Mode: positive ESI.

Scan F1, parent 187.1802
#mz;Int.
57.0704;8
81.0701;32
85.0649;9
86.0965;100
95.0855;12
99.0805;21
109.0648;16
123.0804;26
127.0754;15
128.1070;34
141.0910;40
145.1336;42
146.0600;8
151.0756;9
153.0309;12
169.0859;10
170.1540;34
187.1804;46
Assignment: C10H23N2O+; most likely C10H22N2O as [M+H]+. No structure assigned. Retention time: 0.9 min.
Peak formulas, by exact mass: 187.1804 precursor | 170.1540 C10H20NO+ (NH3 lost) | 145.1336 C7H17N2O+ (C3H6 lost) | 128.1070 C7H14NO+ (C3H9N lost) | 99.0805 C6H11O+ (C4H12N2 lost) | 95.0855 C7H11+ (C3H12N2O lost) | 86.0965 C5H12N+ | 85.0649 C5H9O+ | 81.0701 C6H9+ | 57.0704 C4H9+

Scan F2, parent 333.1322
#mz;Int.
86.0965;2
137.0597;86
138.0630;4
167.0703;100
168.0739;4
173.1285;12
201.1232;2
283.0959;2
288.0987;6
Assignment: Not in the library, but it fragments like Epiafzelechin Trimethyl Ether (COc1ccc(C2Oc3cc(OC)cc(OC)c3CC2O)cc1) offset by +15.9949 = +O. That gives C18H20O6 ([M+H]+). The scaffold is a hypothesis. Retention time: 1.8 min.
Peak formulas, by exact mass: 167.0703 C9H11O3+ | 137.0597 C8H9O2+

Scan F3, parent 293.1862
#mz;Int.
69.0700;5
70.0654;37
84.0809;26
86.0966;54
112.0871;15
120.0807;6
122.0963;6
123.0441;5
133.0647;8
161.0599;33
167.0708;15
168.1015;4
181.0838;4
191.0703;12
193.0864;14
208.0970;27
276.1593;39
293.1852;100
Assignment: Ion formula C16H25N2O3+; adduct and structure open. Retention time: 1.1 min.
Peak formulas, by exact mass: 293.1852 precursor | 276.1593 C16H22NO3+ (NH3 lost) | 208.0970 C11H14NO3+ (C5H11N lost) | 193.0864 C11H13O3+ | 191.0703 C11H11O3+ | 168.1015 C9H14NO2+ | 167.0708 C9H11O3+ | 161.0599 C10H9O2+ | 133.0647 C9H9O+ | 123.0441 C7H7O2+ | 122.0963 C8H12N+ | 120.0807 C8H10N+ | 86.0966 C5H12N+ | 84.0809 C5H10N+ | 70.0654 C4H8N+ | 69.0700 C5H9+

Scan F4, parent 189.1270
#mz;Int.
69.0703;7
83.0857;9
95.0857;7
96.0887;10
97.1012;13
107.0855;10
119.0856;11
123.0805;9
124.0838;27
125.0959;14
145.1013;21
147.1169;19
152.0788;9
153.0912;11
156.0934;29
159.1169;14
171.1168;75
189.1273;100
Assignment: Ion formula C13H17O+; adduct and structure open. Retention time: 1.9 min.
Peak formulas, by exact mass: 189.1273 precursor | 171.1168 C13H15+ (H2O lost) | 159.1169 C12H15+ (CH2O lost) | 156.0934 C12H12+• | 147.1169 C11H15+ (C2H2O lost) | 145.1013 C11H13+ (C2H4O lost) | 123.0805 C8H11O+ (C5H6 lost) | 119.0856 C9H11+ (C4H6O lost) | 107.0855 C8H11+ (C5H6O lost) | 97.1012 C7H13+ (C6H4O lost) | 95.0857 C7H11+ (C6H6O lost) | 83.0857 C6H11+ | 69.0703 C5H9+

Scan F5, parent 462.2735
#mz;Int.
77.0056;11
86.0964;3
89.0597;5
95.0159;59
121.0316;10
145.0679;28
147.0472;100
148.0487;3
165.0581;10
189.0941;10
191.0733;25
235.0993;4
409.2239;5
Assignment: Not annotated. Retention time: 2.4 min.

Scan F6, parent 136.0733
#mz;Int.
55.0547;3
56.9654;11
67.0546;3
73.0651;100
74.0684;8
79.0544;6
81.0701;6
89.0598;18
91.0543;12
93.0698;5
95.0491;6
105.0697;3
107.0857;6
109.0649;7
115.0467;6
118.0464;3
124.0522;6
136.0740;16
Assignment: Ion formula C6H11NNaO+; adduct and structure open. This ion alone may not settle the call. Retention time: 1.0 min.
Peak formulas, by exact mass: 136.0740 precursor | 95.0491 C6H7O+ (H4NNa lost) | 81.0701 C6H9+ (H2NNaO lost) | 79.0544 C6H7+ (H4NNaO lost) | 73.0651 C4H9O+ (C2H2NNa lost)

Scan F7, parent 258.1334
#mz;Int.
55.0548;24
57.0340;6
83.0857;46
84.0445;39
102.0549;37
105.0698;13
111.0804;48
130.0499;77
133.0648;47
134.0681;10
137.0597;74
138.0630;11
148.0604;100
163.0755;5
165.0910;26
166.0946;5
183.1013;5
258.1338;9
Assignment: Ion formula C12H20NO5+; adduct and structure open. Class: Carboxylic acids and derivatives. Retention time: 1.9 min.
Peak formulas, by exact mass: 258.1338 precursor | 183.1013 C10H15O3+ (C2H5NO2 lost) | 165.0910 C10H13O2+ (C2H7NO3 lost) | 163.0755 C10H11O2+ (C2H9NO3 lost) | 148.0604 C5H10NO4+ | 137.0597 C8H9O2+ | 133.0648 C9H9O+ | 130.0499 C5H8NO3+ | 111.0804 C7H11O+ | 105.0698 C8H9+ | 102.0549 C4H8NO2+ | 84.0445 C4H6NO+ | 83.0857 C6H11+ | 57.0340 C3H5O+ | 55.0548 C4H7+

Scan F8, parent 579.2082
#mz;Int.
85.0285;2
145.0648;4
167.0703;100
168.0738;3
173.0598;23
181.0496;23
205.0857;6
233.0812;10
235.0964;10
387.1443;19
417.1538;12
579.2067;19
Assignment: Ion formula C28H35O13+; adduct and structure open. Class: Lignan glycosides. Retention time: 2.3 min.
Peak formulas, by exact mass: 579.2067 precursor | 417.1538 C22H25O8+ | 387.1443 C21H23O7+ | 235.0964 C13H15O4+ | 233.0812 C13H13O4+ | 205.0857 C12H13O3+ | 181.0496 C9H9O4+ | 173.0598 C11H9O2+ | 167.0703 C9H11O3+
Candidates for C28H36O14 [M+H-H2O]+, with the chance of each: COc1cc(C2OCC3(OC4OC(CO)C(O)C(O)C4O)C(c4cc(OC)c(O)c(OC)c4)OCC23)cc(OC)c1O 0.15 | none of these 0.85

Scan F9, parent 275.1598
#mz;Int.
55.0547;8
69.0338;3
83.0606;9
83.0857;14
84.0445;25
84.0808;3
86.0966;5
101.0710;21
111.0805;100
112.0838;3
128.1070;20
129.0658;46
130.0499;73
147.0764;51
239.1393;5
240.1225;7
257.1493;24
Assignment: C12H23N2O5+; most likely C12H22N2O5 as [M+H]+. No structure assigned. Class: Carboxylic acids and derivatives. Retention time: 1.3 min.
Peak formulas, by exact mass: 257.1493 C12H21N2O4+ (H2O lost) | 240.1225 C12H18NO4+ (H2O + NH3 lost) | 239.1393 C12H19N2O3+ (2 H2O lost) | 147.0764 C5H11N2O3+ | 130.0499 C5H8NO3+ | 129.0658 C5H9N2O2+ | 128.1070 C7H14NO+ | 111.0805 C7H11O+ | 101.0710 C4H9N2O+ | 86.0966 C5H12N+ | 84.0445 C4H6NO+ | 83.0857 C6H11+ | 83.0606 C4H7N2+ | 55.0547 C4H7+
Candidates for C12H22N2O5 [M+H]+, with the chance of each: N(2)-(3-hydroxy-3-methylhexanoyl)-glutamine, CCCC(C)(O)CC(=O)NC(CCC(N)=O)C(=O)O 0.30 | 5-amino-2-(3-hydroxyheptanoylamino)-5-oxopentanoic acid, CCCCC(O)CC(=O)NC(CCC(N)=O)C(=O)O (in silico) 0.03 | none of these 0.67

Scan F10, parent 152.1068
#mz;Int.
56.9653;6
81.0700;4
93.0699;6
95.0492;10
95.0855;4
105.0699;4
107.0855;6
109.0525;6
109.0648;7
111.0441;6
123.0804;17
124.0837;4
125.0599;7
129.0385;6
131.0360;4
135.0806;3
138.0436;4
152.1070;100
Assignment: C9H14NO+; most likely C9H13NO as [M+H]+. No structure assigned. Retention time: 1.6 min.
Peak formulas, by exact mass: 152.1070 precursor | 135.0806 C9H11O+ (NH3 lost) | 123.0804 C8H11O+ (CH3N lost) | 109.0648 C7H9O+ (C2H5N lost) | 109.0525 C6H7NO+• | 107.0855 C8H11+ (CH3NO lost) | 105.0699 C8H9+ (CH5NO lost) | 95.0855 C7H11+ (C2H3NO lost) | 95.0492 C6H7O+ (C3H7N lost) | 93.0699 C7H9+ (C2H5NO lost) | 81.0700 C6H9+ (C3H5NO lost)

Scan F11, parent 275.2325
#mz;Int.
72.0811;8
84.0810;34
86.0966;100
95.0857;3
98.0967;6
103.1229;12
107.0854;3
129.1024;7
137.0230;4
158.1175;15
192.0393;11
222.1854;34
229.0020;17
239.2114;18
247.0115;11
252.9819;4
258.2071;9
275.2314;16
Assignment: C14H31N2O3+; most likely C14H30N2O3 as [M+H]+. No structure assigned. Retention time: 0.9 min.
Peak formulas, by exact mass: 275.2314 precursor | 258.2071 C14H28NO3+ (NH3 lost) | 239.2114 C14H27N2O+ (2 H2O lost) | 222.1854 C14H24NO+ (2 H2O + NH3 lost) | 158.1175 C8H16NO2+ | 129.1024 C6H13N2O+ | 103.1229 C5H15N2+ | 98.0967 C6H12N+ | 86.0966 C5H12N+ | 84.0810 C5H10N+ | 72.0811 C4H10N+

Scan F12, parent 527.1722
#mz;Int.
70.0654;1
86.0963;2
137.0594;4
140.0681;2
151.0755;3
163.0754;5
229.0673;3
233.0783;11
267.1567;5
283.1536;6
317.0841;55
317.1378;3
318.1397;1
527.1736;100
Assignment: C22H32NaO13+; most likely C22H32O13 as [M+Na]+. No structure assigned. Retention time: 2.2 min.
Peak formulas, by exact mass: 527.1736 precursor | 317.0841 C11H18NaO9+ | 283.1536 C15H23O5+ | 267.1567 C13H24NaO4+ | 233.0783 C11H14NaO4+ | 229.0673 C8H14NaO6+ | 163.0754 C10H11O2+ | 151.0755 C9H11O2+ | 137.0594 C8H9O2+
Candidates for C22H32O13 [M+Na]+, with the chance of each: COc1cc(C=CCO)cc(OC)c1OC1OC(COC2OCC(O)(CO)C2O)C(O)C(O)C1O 0.17 | none of these 0.83

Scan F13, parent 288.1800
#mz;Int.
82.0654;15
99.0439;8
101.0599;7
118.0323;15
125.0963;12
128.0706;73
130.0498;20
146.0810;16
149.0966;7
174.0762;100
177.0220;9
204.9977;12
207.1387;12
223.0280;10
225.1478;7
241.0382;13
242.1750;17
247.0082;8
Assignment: C14H26NO5+; most likely C14H25NO5 as [M+H]+. No structure assigned. Class: Carboxylic acids and derivatives. Retention time: 2.2 min.
Peak formulas, by exact mass: 242.1750 C13H24NO3+ (CH2O2 lost) | 225.1478 C13H21O3+ (CH5NO2 lost) | 207.1387 C13H19O2+ (CH7NO3 lost) | 174.0762 C7H12NO4+ | 149.0966 C10H13O+ | 146.0810 C6H12NO3+ | 130.0498 C5H8NO3+ | 128.0706 C6H10NO2+ | 101.0599 C5H9O2+ | 99.0439 C5H7O2+ | 82.0654 C5H8N+

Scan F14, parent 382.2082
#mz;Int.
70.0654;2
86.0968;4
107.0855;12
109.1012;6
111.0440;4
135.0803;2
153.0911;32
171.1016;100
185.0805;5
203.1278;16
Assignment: C16H32NO9+; most likely C16H28O9 as [M+NH4]+. No structure assigned. Retention time: 1.7 min.
Peak formulas, by exact mass: 203.1278 C10H19O4+ | 185.0805 C9H13O4+ | 171.1016 C9H15O3+ | 153.0911 C9H13O2+ | 111.0440 C6H7O2+ | 109.1012 C8H13+ | 107.0855 C8H11+

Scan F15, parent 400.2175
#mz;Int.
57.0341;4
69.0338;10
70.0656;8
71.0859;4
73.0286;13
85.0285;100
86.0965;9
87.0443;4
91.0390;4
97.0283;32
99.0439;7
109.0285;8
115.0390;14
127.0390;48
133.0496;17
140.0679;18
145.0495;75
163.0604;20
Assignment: C16H34NO10+; most likely C16H30O10 as [M+NH4]+. No structure assigned. Class: Fatty Acyls. Retention time: 1.9 min.
Peak formulas, by exact mass: 163.0604 C6H11O5+ | 145.0495 C6H9O4+ | 133.0496 C5H9O4+ | 127.0390 C6H7O3+ | 115.0390 C5H7O3+ | 109.0285 C6H5O2+ | 99.0439 C5H7O2+ | 97.0283 C5H5O2+ | 85.0285 C4H5O2+ | 73.0286 C3H5O2+ | 69.0338 C4H5O+
Candidates for C16H30O10 [M+NH4]+, with the chance of each: CC(C)CCOC1OC(COC2OCC(O)C(O)C2O)C(O)C(O)C1O 0.10 | CCCCCOC1OC(COC2OCC(O)C(O)C2O)C(O)C(O)C1O (in silico) 0.08 | none of these 0.82

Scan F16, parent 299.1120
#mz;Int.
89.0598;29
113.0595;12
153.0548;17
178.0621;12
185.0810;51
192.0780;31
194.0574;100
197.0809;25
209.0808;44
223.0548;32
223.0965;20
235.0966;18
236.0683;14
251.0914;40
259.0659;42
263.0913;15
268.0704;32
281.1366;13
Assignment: Ion formula C14H19O7+; adduct and structure open. Retention time: 1.8 min.
Peak formulas, by exact mass: 263.0913 C14H15O5+ (2 H2O lost) | 251.0914 C13H15O5+ (CH4O2 lost) | 236.0683 C12H12O5+• | 235.0966 C13H15O4+ (CH2O2 + H2O lost) | 223.0965 C12H15O4+ (C2H4O3 lost) | 209.0808 C11H13O4+ (C3H6O3 lost) | 197.0809 C10H13O4+ | 194.0574 C10H10O4+• | 192.0780 C11H12O3+• | 185.0810 C9H13O4+ | 178.0621 C10H10O3+• | 153.0548 C8H9O3+ | 113.0595 C6H9O2+ | 89.0598 C4H9O2+

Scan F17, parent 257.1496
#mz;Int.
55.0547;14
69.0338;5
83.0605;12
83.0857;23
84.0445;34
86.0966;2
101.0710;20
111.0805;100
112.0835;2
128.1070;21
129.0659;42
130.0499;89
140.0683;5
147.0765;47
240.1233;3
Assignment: Ion formula C12H21N2O4+; adduct and structure open. Class: Carboxylic acids and derivatives. Retention time: 1.4 min.
Peak formulas, by exact mass: 147.0765 C5H11N2O3+ | 130.0499 C5H8NO3+ | 129.0659 C5H9N2O2+ | 128.1070 C7H14NO+ | 111.0805 C7H11O+ | 101.0710 C4H9N2O+ | 84.0445 C4H6NO+ | 83.0857 C6H11+ | 83.0605 C4H7N2+ | 69.0338 C4H5O+ | 55.0547 C4H7+

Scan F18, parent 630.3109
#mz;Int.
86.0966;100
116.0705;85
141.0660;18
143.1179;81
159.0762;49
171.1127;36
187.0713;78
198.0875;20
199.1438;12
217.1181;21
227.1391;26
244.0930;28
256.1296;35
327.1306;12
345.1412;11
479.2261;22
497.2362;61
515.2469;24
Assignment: C26H44N7O11+; most likely C26H43N7O11 as [M+H]+. No structure assigned. Class: Polypeptides. Retention time: 1.8 min.
Peak formulas, by exact mass: 227.1391 C11H19N2O3+ | 217.1181 C9H17N2O4+ | 199.1438 C10H19N2O2+ | 198.0875 C8H12N3O3+ | 187.0713 C7H11N2O4+ | 171.1127 C8H15N2O2+ | 159.0762 C6H11N2O3+ | 143.1179 C7H15N2O+ | 141.0660 C6H9N2O2+ | 116.0705 C5H10NO2+ | 86.0966 C5H12N+

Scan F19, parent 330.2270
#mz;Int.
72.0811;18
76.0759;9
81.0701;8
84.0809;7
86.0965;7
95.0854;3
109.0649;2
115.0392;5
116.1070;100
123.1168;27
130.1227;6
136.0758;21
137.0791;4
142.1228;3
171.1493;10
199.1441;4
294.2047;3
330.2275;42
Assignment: C17H32NO5+; most likely C17H31NO5 as [M+H]+. No structure assigned. Class: Fatty Acyls. Retention time: 2.1 min.
Peak formulas, by exact mass: 330.2275 precursor | 136.0758 C8H10NO+ | 130.1227 C7H16NO+ | 123.1168 C9H15+ | 116.1070 C6H14NO+ | 115.0392 C5H7O3+ | 86.0965 C5H12N+ | 84.0809 C5H10N+ | 81.0701 C6H9+ | 76.0759 C3H10NO+ | 72.0811 C4H10N+
Candidates for C17H31NO5 [M+H]+, with the chance of each: COCCN1C(C)(C)CC(OC(=O)CCCC(=O)O)CC1(C)C (in silico) 0.09 | COCCN1C(C)(C)CC(OC(=O)CCC(=O)OC)CC1(C)C (in silico) 0.06 | none of these 0.85

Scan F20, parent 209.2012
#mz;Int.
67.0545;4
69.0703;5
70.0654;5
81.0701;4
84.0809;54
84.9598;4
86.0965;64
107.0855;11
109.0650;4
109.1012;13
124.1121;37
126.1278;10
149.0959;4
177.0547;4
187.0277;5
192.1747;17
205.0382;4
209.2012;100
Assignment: Ion formula C13H25N2+; adduct and structure open. Retention time: 0.8 min.
Peak formulas, by exact mass: 209.2012 precursor | 192.1747 C13H22N+ (NH3 lost) | 126.1278 C8H16N+ (C5H9N lost) | 124.1121 C8H14N+ (C5H11N lost) | 109.1012 C8H13+ | 107.0855 C8H11+ | 86.0965 C5H12N+ | 84.0809 C5H10N+ | 81.0701 C6H9+ | 70.0654 C4H8N+ | 69.0703 C5H9+ | 67.0545 C5H7+

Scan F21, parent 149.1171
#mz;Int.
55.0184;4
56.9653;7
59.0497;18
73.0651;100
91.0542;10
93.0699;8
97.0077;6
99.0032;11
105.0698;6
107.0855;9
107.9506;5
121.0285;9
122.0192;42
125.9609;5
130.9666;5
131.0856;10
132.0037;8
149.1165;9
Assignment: C7H17O3+; most likely C7H16O3 as [M+H]+. No structure assigned. Class: Organooxygen compounds. Retention time: 1.7 min.
Peak formulas, by exact mass: 149.1165 precursor | 73.0651 C4H9O+ (C3H8O2 lost) | 59.0497 C3H7O+ (C4H10O2 lost) | 55.0184 C3H3O+ (C4H14O2 lost)

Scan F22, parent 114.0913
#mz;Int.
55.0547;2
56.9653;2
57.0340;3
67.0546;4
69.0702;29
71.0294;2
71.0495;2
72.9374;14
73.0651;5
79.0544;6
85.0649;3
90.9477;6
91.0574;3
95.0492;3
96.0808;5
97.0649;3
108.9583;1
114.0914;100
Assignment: Ion formula C6H12NO+; adduct and structure open. Retention time: 0.9 min.
Peak formulas, by exact mass: 114.0914 precursor | 97.0649 C6H9O+ (NH3 lost) | 96.0808 C6H10N+ (H2O lost) | 85.0649 C5H9O+ (CH3N lost) | 79.0544 C6H7+ (H2O + NH3 lost) | 73.0651 C4H9O+ (C2H3N lost) | 71.0495 C4H7O+ (C2H5N lost) | 69.0702 C5H9+ (CH3NO lost) | 67.0546 C5H7+ (CH5NO lost) | 57.0340 C3H5O+ (C3H7N lost) | 55.0547 C4H7+ (C2H5NO lost)

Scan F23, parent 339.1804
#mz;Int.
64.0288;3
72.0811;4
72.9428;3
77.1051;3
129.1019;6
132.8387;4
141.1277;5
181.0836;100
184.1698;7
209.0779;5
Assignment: No annotation. Retention time: 1.2 min.

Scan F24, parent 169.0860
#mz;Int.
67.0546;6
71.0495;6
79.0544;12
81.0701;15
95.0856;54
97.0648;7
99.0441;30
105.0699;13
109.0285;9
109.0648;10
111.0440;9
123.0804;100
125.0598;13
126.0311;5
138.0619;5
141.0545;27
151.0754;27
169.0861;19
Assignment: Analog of Terrein (CCCC1CC(=O)C(=O)C1=O); mass difference +14.0157, +CH2. Ion C9H13O3+, neutral C9H12O3. Treat the relationship as a lead only. Retention time: 1.9 min.
Peak formulas, by exact mass: 169.0861 precursor | 151.0754 C9H11O2+ (H2O lost) | 125.0598 C7H9O2+ (C2H4O lost) | 123.0804 C8H11O+ (CH2O2 lost) | 111.0440 C6H7O2+ (C3H6O lost) | 109.0648 C7H9O+ (C2H4O2 lost) | 109.0285 C6H5O2+ (C3H8O lost) | 105.0699 C8H9+ (CH2O2 + H2O lost) | 99.0441 C5H7O2+ (C4H6O lost) | 97.0648 C6H9O+ (C3H4O2 lost) | 95.0856 C7H11+ (C2H2O3 lost) | 81.0701 C6H9+ (C3H4O3 lost) | 79.0544 C6H7+ (C3H6O3 lost) | 71.0495 C4H7O+ (C5H6O2 lost) | 67.0546 C5H7+

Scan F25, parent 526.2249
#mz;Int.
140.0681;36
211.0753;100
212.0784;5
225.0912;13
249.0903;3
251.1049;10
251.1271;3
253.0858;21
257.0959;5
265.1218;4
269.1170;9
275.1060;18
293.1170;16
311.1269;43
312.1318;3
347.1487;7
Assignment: C25H36NO11+; most likely C25H32O11 as [M+NH4]+. No structure assigned. Class: Diarylheptanoids. Retention time: 1.9 min.
Peak formulas, by exact mass: 347.1487 C19H23O6+ | 275.1060 C19H15O2+ | 269.1170 C17H17O3+ | 257.0959 C19H13O+ | 253.0858 C16H13O3+ | 225.0912 C15H13O2+ | 211.0753 C14H11O2+

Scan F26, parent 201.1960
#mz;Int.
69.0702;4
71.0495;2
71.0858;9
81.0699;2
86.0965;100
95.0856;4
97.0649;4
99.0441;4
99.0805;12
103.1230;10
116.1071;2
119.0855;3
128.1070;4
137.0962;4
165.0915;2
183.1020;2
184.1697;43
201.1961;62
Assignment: C11H24N2O, [M+H]+, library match (level 2). SMILES C(CN)CCCNC(=O)CCCCC. Retention time: 2.0 min.
Peak formulas, by exact mass: 201.1961 precursor | 184.1697 C11H22NO+ (NH3 lost) | 128.1070 C7H14NO+ (*CNC(=O)CCCCC) | 116.1071 C6H14NO+ (*NC(=O)CCCCC) | 103.1230 C5H15N2+ (*NCCCCCN) | 99.0805 C6H11O+ (*C(=O)CCCCC) | 86.0965 C5H12N+ (*CCCCCN) | 81.0699 C6H9+ | 71.0858 C5H11+ (*CCCCC) | 69.0702 C5H9+

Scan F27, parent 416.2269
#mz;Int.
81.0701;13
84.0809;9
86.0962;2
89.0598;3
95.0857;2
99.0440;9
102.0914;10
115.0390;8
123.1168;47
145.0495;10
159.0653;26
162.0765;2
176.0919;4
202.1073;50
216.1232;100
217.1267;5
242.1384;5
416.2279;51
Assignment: C20H34NO8+; most likely C20H33NO8 as [M+H]+. No structure assigned. Retention time: 2.2 min.
Peak formulas, by exact mass: 416.2279 precursor | 242.1384 C12H20NO4+ | 216.1232 C10H18NO4+ | 202.1073 C9H16NO4+ | 176.0919 C7H14NO4+ | 159.0653 C7H11O4+ | 145.0495 C6H9O4+ | 123.1168 C9H15+ | 115.0390 C5H7O3+ | 102.0914 C5H12NO+ | 99.0440 C5H7O2+ | 84.0809 C5H10N+ | 81.0701 C6H9+

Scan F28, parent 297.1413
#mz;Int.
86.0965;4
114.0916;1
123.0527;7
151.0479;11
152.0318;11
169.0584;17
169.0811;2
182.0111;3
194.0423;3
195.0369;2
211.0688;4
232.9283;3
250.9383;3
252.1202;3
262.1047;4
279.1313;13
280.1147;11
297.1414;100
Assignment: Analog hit: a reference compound | CCCC(=O)NC(CCC(N)=O)C(=O)O | [M+Na]+ | delta +58.0419 | +C3H6O. Formula C12H22N2O5, [M+Na]+. The link is tentative. Retention time: 1.5 min.
Peak formulas, by exact mass: 297.1414 precursor | 280.1147 C12H19NNaO5+ (NH3 lost) | 279.1313 C12H20N2NaO4+ (H2O lost) | 252.1202 C11H19NNaO4+ (CH3NO lost) | 169.0584 C5H10N2NaO3+ | 152.0318 C5H7NNaO3+ | 151.0479 C5H8N2NaO2+ | 123.0527 C4H8N2NaO+

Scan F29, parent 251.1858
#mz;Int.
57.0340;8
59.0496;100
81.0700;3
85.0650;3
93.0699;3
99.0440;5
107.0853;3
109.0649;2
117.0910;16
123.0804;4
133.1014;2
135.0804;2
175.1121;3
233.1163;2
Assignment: C12H27O5+; most likely C12H26O5 as [M+H]+. No structure assigned. Class: Organooxygen compounds. Retention time: 2.4 min.
Peak formulas, by exact mass: 117.0910 C6H13O2+ | 99.0440 C5H7O2+ | 59.0496 C3H7O+ | 57.0340 C3H5O+
Candidates for C12H26O5 [M+H]+, with the chance of each: Tetrapropylene glycol, CC(O)COC(C)COC(C)COC(C)CO 0.48 | CC(O)COCC(C)OC(C)COCC(C)O 0.05 | 1-[2-[2-(2-hydroxypropoxy)propoxy]propoxy]propan-2-ol, CC(O)COCC(C)OCC(C)OCC(C)O 0.04 | CC(O)COC(C)COCC(C)OCC(C)O 0.04 | none of these 0.39

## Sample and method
Sample origin: Homo sapiens
Acquired on: Q Exactive
Sample metadata: extract: ethanol-water (9:1); material: anal region; method: C18 positive ESI, Q Exactive; clinical group: healthy
Dataset: Amerindians UrbanizationGradient
